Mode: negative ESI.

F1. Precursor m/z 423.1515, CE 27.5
strong (>30%): 59.0139 [C2H3O2-] 71.0139 [C3H3O2-] 73.0295 [C3H5O2-] 99.0451 [C5H7O2-] 279.1085 [C11H19O8- loss of C6H8O4] 101.0244 [C4H5O3-] 57.0346 [C3H5O-] 89.0245 [C3H5O3-]
medium (5-30%): 113.0245 [C5H5O3-] 321.1195 [C13H21O9- loss of C4H6O3] 423.1477 [precursor] 123.0452 [C7H7O2-] 85.0296 [C4H5O2-] 119.0349 [C4H7O4-] 83.0138 [C4H3O2-] 267.0723 [C9H15O9- loss of C8H12O3] 161.0455 [C6H9O5-] 385.1125 96.9600 387.1667 137.0244 [C7H5O3-] 125.0244 [C6H5O3-]
Identity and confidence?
The ion is C17H27O12-.

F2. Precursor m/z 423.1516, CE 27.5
strong (>30%): 59.0139 [C2H3O2-] 279.1086 [C11H19O8- loss of C6H8O4] 57.0346 [C3H5O-] 101.0244 [C4H5O3-] 71.0138 [C3H3O2-] 73.0295 [C3H5O2-] 321.1192 [C13H21O9- loss of C4H6O3] 89.0244 [C3H5O3-]
medium (5-30%): 113.0246 [C5H5O3-] 134.0244 99.0451 [C5H7O2-] 119.0348 [C4H7O4-] 123.0450 [C7H7O2-] 96.9599 361.1499 [C16H25O9- loss of CH2O3] 85.0294 [C4H5O2-] 83.0138 [C4H3O2-]
weak (<5%): 161.0447 [C6H9O5-]
Best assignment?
The ion is C17H27O12-.

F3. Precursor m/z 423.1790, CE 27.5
strong (>30%): 59.0138 [C2H3O2-] 279.1086 117.0557 [C5H9O3-] 321.1190 71.0138 [C3H3O2-] 101.0243 [C4H5O3-] 111.0816 [C7H11O-]
medium (5-30%): 73.0295 [C3H5O2-] 57.0345 [C3H5O-] 89.0242 [C3H5O3-] 173.0815 [C8H13O4-] 361.1505 113.0244 [C5H5O3-] 61.9882 85.0295 [C4H5O2-] 71.0500 [C4H7O-] 387.1642 83.0137 [C4H3O2-]
weak (<5%): 99.0450 [C5H7O2-] 116.9284 119.0347 [C4H7O4-] 165.0547 [C9H9O3-] 279.0802 113.0609 [C6H9O2-]
Best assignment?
Level 4: C18H32O9P-.

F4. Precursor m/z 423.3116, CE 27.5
strong (>30%): 205.1598 [C14H21O-]
medium (5-30%): 379.3220 [C24H43O3- loss of CO2]
Annotation?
The ion is C25H43O5-.

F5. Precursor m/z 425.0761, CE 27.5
strong (>30%): 96.9600 [HO4S-] 425.0765 [precursor]
medium (5-30%): 241.0023 [C6H9O8S- loss of C9H12O4] 79.9573 95.9523
weak (<5%): 138.9707 [C2H3O5S-] 85.0295 [C4H5O2-]
Identity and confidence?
C15H21O12S-; most likely C15H22O12S as [M-H]-. No structure assigned.
Structure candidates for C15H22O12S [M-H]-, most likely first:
0.31 COc1cc(OC2OC(COS(=O)(=O)O)C(O)C(O)C2O)cc(OC)c1OC
0.69 not listed

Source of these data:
Source given for the study: Triticum aestivum
Mass spectrometer: Q Exactive
Project: Reference metabolome of Triticum aestivum, several tissues, redundant spectra removed
